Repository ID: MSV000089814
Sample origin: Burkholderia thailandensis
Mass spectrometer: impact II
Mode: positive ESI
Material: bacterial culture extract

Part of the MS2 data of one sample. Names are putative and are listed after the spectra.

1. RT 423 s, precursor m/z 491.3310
69.0695:2
76.0386:19 (C2H6NO2+)
83.0851:2
93.0695:1
95.0853:1
97.0646:3
107.0853:2
135.1163:12 (C10H15+)
136.1203:1
153.1266:9 (C10H17O+)
154.1305:1
228.1588:36 (C12H22NO3+)
229.1624:4
246.1691:100 (C12H24NO4+)
247.1727:11
2. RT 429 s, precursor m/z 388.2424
69.0692:4
83.0843:3
86.0594:6 (C4H8NO+)
90.0549:9 (C3H8NO2+)
95.0855:2
97.0638:3
101.0704:15 (C4H9N2O+)
112.0062:3
114.0546:10 (C5H8NO2+)
120.0797:6 (C8H10N+)
129.0654:11 (C5H9N2O2+)
130.0663:2
132.0800:9 (C9H10N+)
135.1165:7 (C10H15+)
153.1271:33 (C10H17O+)
154.1304:3
161.0915:100 (C6H13N2O3+)
162.0948:8
172.1679:3
176.0466:4
182.1533:12 (C11H20NO+)
188.1427:14 (C13H18N+)
200.1639:12 (C11H22NO2+)
210.1477:3
218.1132:6 (C8H16N3O4+)
228.1586:98 (C12H22NO3+)
229.1625:12
242.1112:2
246.1714:4
258.9929:2
273.1603:3
276.0174:4
277.1533:6 (C15H21N2O3+)
299.1959:45 (C15H27N2O4+ loss of C3H7NO2)
300.1989:8
388.2441:3 (C18H34N3O6+ (precursor))
3. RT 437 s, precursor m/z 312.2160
110.0604:12 (C6H8NO+)
120.0803:6 (C8H10N+)
124.0752:10 (C7H10NO+)
150.0913:5 (C9H12NO+)
204.1734:11 (C14H22N+)
220.1676:5
222.1845:13 (C14H24NO+ loss of C3H6O3)
276.1945:7 (C17H26NO2+ loss of 2 H2O)
294.2061:49 (C17H28NO3+ loss of H2O)
295.2091:10
312.2162:100 (C17H30NO4+ (precursor))
4. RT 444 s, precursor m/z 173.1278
84.0801:100 (C5H10N+ loss of C3H7NO2)
85.0844:7
110.0961:7 (C7H12N+ loss of CH5NO2)
112.1115:8 (C7H14N+ loss of CH3NO2)
127.1223:6
128.1061:6 (C7H14NO+ loss of CH3NO)
130.0860:34 (C6H12NO2+ loss of C2H5N)
156.1016:9 (C8H14NO2+ loss of NH3)
171.0901:5
173.1277:35 (C8H17N2O2+ (precursor))
5. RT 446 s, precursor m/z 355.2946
70.0646:3
84.0802:53 (C5H10N+)
85.0831:2
86.0954:1
110.0955:6 (C7H12N+)
112.1113:8 (C7H14N+)
125.0601:1
127.1225:3
128.1066:7 (C7H14NO+)
130.0861:27 (C6H12NO2+)
131.0889:2
156.1013:7 (C8H14NO2+)
167.0807:1
173.1280:100 (C8H17N2O2+)
174.1314:8
355.2947:31 (C20H39N2O3+ (precursor))
6. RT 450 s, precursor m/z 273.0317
111.9848:14 (C4H2NOS+)
116.0488:5 (C8H6N+)
129.9947:10 (C4H4NO2S+)
144.0439:100 (C9H6NO+)
145.0466:8
173.0829:9
231.0920:4
273.0327:15 (C13H9N2O3S+ (precursor))
7. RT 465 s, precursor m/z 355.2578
68.9965:3
69.0684:1
81.0693:1 (C6H9+)
83.0485:2
83.0852:3 (C6H11+)
84.0801:88 (C5H10N+)
85.0835:6
93.0692:2 (C7H9+)
95.0846:1 (C7H11+)
97.0642:3
97.1005:5 (C7H13+)
101.1062:2
107.0847:3 (C8H11+)
109.0643:3
109.1013:1
111.0433:7
111.0799:2
113.0594:2
121.1011:1 (C9H13+)
125.0591:10
125.0958:1 (C8H13O+)
129.1016:20 (C6H13N2O+)
130.0856:55 (C6H12NO2+)
131.0886:5
137.0956:3 (C9H13O+)
139.0746:4
147.1122:52 (C6H15N2O2+)
148.1155:3
153.0906:4
167.1073:2
167.1427:4
173.1279:5
191.1423:3 (C13H19O+)
209.1528:11
210.1561:1
355.2578:100 (C19H35N2O4+ (precursor))
8. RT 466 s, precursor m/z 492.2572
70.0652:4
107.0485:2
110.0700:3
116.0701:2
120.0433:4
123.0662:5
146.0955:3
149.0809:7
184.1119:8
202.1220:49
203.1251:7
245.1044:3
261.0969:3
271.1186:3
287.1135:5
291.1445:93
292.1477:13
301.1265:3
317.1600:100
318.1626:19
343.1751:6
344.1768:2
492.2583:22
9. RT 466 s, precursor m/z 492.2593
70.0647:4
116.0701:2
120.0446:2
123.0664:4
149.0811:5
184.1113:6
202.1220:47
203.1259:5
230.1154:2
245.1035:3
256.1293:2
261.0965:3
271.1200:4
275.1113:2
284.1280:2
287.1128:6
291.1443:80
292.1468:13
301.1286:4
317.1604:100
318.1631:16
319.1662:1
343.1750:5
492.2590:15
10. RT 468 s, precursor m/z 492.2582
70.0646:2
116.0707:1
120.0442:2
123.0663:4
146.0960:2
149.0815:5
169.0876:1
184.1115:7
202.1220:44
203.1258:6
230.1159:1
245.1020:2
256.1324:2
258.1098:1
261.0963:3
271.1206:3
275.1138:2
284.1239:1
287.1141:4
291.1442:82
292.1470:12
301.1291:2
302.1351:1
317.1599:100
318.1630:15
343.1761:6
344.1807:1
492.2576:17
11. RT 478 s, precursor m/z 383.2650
70.0645:22 (C4H8N+)
84.0796:6 (C5H10N+)
112.0869:7 (C5H10N3+)
116.0703:28 (C5H10NO2+)
128.1429:4 (C8H18N+)
130.0965:17 (C5H12N3O+)
158.0915:17 (C6H12N3O2+)
167.1416:10 (C11H19O+)
175.1181:84 (C6H15N4O2+)
176.1216:6
201.0977:9 (C7H13N4O3+)
383.2633:100 (C19H35N4O4+ (precursor))
12. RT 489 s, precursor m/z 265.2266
79.0530:2
81.0690:2
83.0494:4
84.0440:46 (C4H6NO+)
84.0803:3
85.0470:3
91.0542:2
94.0643:3
95.0856:5 (C7H11+)
103.0546:2
105.0695:3
108.0801:5 (C7H10N+)
110.0599:3
120.0804:27 (C8H10N+)
121.0838:3
122.0594:6 (C7H8NO+)
122.0954:4
133.0636:2
134.0597:2
134.0945:2
135.0675:6
136.0751:10 (C8H10NO+)
148.0752:3
149.0828:47 (C9H11NO+•)
150.0904:54 (C9H12NO+)
151.0937:5
166.0861:13
167.0895:2
182.1894:11 (C12H24N+ loss of C4H5NO)
184.2063:2
192.1741:4 (C13H22N+ loss of C3H7NO)
220.1688:9 (C14H22NO+ loss of C2H7N)
248.1999:100 (C16H26NO+ loss of NH3)
249.2035:17
250.2076:3
265.2265:60 (C16H29N2O+ (precursor))
13. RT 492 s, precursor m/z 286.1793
130.0643:2 (C9H8N+)
158.0578:2
159.0677:34 (C10H9NO+•)
160.0719:5
172.0749:23 (C11H10NO+)
173.0817:9
183.0670:5 (C12H9NO+•)
184.0749:5 (C12H10NO+)
196.0754:3
198.0889:3
201.0782:2
210.0911:2
216.1013:3 (C13H14NO2+ loss of C5H10)
268.1696:4
284.1982:2
286.1792:100 (C18H24NO2+ (precursor))
14. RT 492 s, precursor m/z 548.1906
79.0534:10 (C6H7+)
88.0383:7 (C3H6NO2+)
92.0156:6 (C2H6NOS+)
97.0097:8 (C5H5S+)
99.0255:17 (C5H7S+)
104.0527:13 (C4H10NS+)
107.0485:54 (C7H7O+)
108.0516:6
111.0254:7 (C6H7S+)
139.0205:6 (C7H7OS+)
140.1066:25 (C8H14NO+)
158.0260:7 (C6H8NO2S+)
158.1171:31 (C8H16NO2+)
162.0904:10 (C10H12NO+)
176.1275:25 (C8H18NO3+)
186.1112:16 (C9H16NO3+)
194.0634:6 (C10H12NOS+)
196.0784:7 (C10H14NOS+)
210.0938:10 (C11H16NOS+)
212.1270:12 (C11H18NO3+)
214.0348:16 (C9H12NOS2+)
227.1388:24 (C11H19N2O3+)
235.1174:12
238.0877:12 (C12H16NO2S+)
244.0820:9 (C11H18NOS2+)
259.1110:6
265.1536:7 (C14H21N2O3+)
272.0761:10 (C12H18NO2S2+)
277.1207:41
345.0758:10 (C14H21N2O2S3+)
373.0696:27 (C15H21N2O3S3+)
472.1918:8 (C21H34N3O5S2+ loss of C2H4OS)
520.1967:6
530.1790:61 (C23H36N3O5S3+ loss of H2O)
531.1816:16
548.1891:100 (C23H38N3O6S3+ (precursor))
15. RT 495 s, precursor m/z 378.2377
70.0645:6 (C4H8N+)
84.0804:6 (C5H10N+)
93.0691:5 (C7H9+)
95.0588:4
95.0851:6 (C7H11+)
97.0646:17 (C6H9O+)
107.0852:5 (C8H11+)
110.0714:25 (C5H8N3+)
113.0595:19 (C6H9O2+)
120.0802:5 (C8H10N+)
125.0592:100 (C7H9O2+)
126.0629:7
156.0765:35 (C6H10N3O2+)
223.1688:19 (C14H23O2+)
282.1851:5 (C19H24NO+ loss of CH8N2O3)
286.1641:13
302.0626:6
316.2374:13 (C19H30N3O+ loss of CH2O3)
318.0565:5
360.2274:22 (C20H30N3O3+ loss of H2O)
361.2304:7
362.0833:24
378.2375:51 (C20H32N3O4+ (precursor))
16. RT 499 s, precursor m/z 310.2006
82.0651:7 (C5H8N+)
99.0066:4 (C4H3O3+)
105.0699:4 (C8H9+)
108.0805:4 (C7H10N+)
110.0596:5 (C6H8NO+)
122.0594:4 (C7H8NO+)
122.0960:3 (C8H12N+)
128.0701:33 (C6H10NO2+)
136.0751:27 (C8H10NO+)
146.0593:4 (C9H8NO+)
150.0905:10 (C9H12NO+)
166.0861:9 (C9H12NO2+)
172.0751:6
194.0804:8 (C10H12NO3+)
208.1687:9 (C13H22NO+)
220.1699:19
221.1720:3
234.1848:14 (C15H24NO+ loss of C2H4O3)
248.2002:4 (C16H26NO+ loss of CH2O3)
264.1947:7 (C16H26NO2+ loss of CH2O2)
292.1894:34 (C17H26NO3+ loss of H2O)
293.1947:6
310.2002:100 (C17H28NO4+ (precursor))
17. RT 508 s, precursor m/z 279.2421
106.0652:1
120.0437:1
121.0763:3 (C7H9N2+)
122.0831:1
134.0598:4 (C8H8NO+)
134.0833:1
135.0669:2
135.0912:5 (C8H11N2+)
136.0748:1 (C8H10NO+)
136.0986:4 (C8H12N2+•)
147.0911:12 (C9H11N2+)
148.0753:17 (C9H10NO+)
148.0987:24 (C9H12N2+•)
149.0824:6 (C9H11NO+•)
149.1057:8
150.0902:1 (C9H12NO+)
150.1108:1
153.0771:1
162.0907:4
163.0968:1
165.1019:6 (C9H13N2O+)
166.0855:4
166.1092:15 (C9H14N2O+•)
167.0932:4
167.1131:2
174.0907:3
175.0988:2
176.1062:1
192.1011:2
233.2009:1
260.1998:5
261.2039:1
261.2319:33 (C17H29N2+ loss of H2O)
262.2341:7
277.2243:1
279.2419:100 (C17H31N2O+ (precursor))
18. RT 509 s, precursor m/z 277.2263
106.0644:1 (C7H8N+)
121.0753:6 (C7H9N2+)
122.0823:1
133.0754:10 (C8H9N2+)
134.0596:2 (C8H8NO+)
134.0822:4
135.0908:5 (C8H11N2+)
136.0984:2
147.0912:30 (C9H11N2+)
148.0750:8 (C9H10NO+)
148.0981:15 (C9H12N2+•)
149.0814:3
149.1059:4 (C9H13N2+)
151.0857:4 (C8H11N2O+)
152.0939:4 (C8H12N2O+•)
159.0918:2
160.0972:1
161.1065:7 (C10H13N2+)
162.0907:2 (C10H12NO+)
162.1140:7 (C10H14N2+•)
165.1013:15 (C9H13N2O+)
166.0854:1
166.1089:14 (C9H14N2O+•)
167.0931:2
167.1128:2
173.1064:4
174.0910:1
174.1134:2
175.1219:6 (C11H15N2+)
179.1169:3 (C10H15N2O+ loss of C7H14)
191.1172:5 (C11H15N2O+ loss of C6H14)
192.1243:5 (C11H16N2O+•)
259.2155:7 (C17H27N2+ loss of H2O)
260.2005:3 (C17H26NO+ loss of NH3)
261.2312:10
277.2262:100 (C17H29N2O+ (precursor))

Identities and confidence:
1 (491.3310): The ion is C24H47N2O8+. Class: Carboxylic acids and derivatives.
2 (388.2424): C18H34N3O6+; most likely C18H33N3O6 as [M+H]+. No structure assigned.
Possible structures for C18H33N3O6 [M+H]+ (probability): 19% CCCCCCCC(O)CC(=O)NCC(=O)NC(C)C(=O)NC(C)C(=O)O (in silico); 81% other
3 (312.2160): The ion is C17H30NO4+.
4 (173.1278): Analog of N-Methyllysine (CNCCCCC(N)C(=O)O); mass difference +12.0000, +C. Formula C8H16N2O2, [M+H]+. Possibly an in-source product of 5.
5 (355.2946): The ion is C20H39N2O3+. Class: Carboxylic acids and derivatives.
6 (273.0317): The ion is C13H9N2O3S+. Class: Indoles and derivatives.
7 (355.2578): Level 3: related to FA 11:1 amide of lysine, with +C2H2O (+42.0106 Da). So [M+H]+ of C19H34N2O4. The scaffold is a hypothesis.
8 (492.2572): Unassigned.
9 (492.2593): Unassigned.
10 (492.2582): No annotation.
11 (383.2650): C19H35N4O4+; most likely C19H34N4O4 as [M+H]+. No structure assigned. Class: Carboxylic acids and derivatives.
12 (265.2266): C16H29N2O+ fits the precursor and fragments; [M+H]+ of C16H28N2O. Structure not assigned.
13 (286.1793): C18H24NO2+; most likely C18H23NO2 as [M+H]+. No structure assigned. Class: Quinolines and derivatives.
Possible structures for C18H23NO2 [M+H]+ (probability): 15% CCCCCCC(=O)CCc1cc(=O)c2ccccc2[nH]1 (in silico); 6% 3-methyl-2-octanoyl-1H-quinolin-4-one, CCCCCCCC(=O)c1[nH]c2ccccc2c(=O)c1C; 3% CC(=O)CCCCCCCc1cc(=O)c2ccccc2[nH]1; 76% other
14 (548.1906): C23H38N3O6S3+; most likely C23H37N3O6S3 as [M+H]+. No structure assigned. Class: Peptidomimetics.
15 (378.2377): C20H32N3O4+; most likely C20H31N3O4 as [M+H]+. No structure assigned. Class: Carboxylic acids and derivatives.
16 (310.2006): The ion is C17H28NO4+.
17 (279.2421): C17H31N2O+; most likely C17H30N2O as [M+H]+. No structure assigned.
18 (277.2263): The ion is C17H29N2O+.
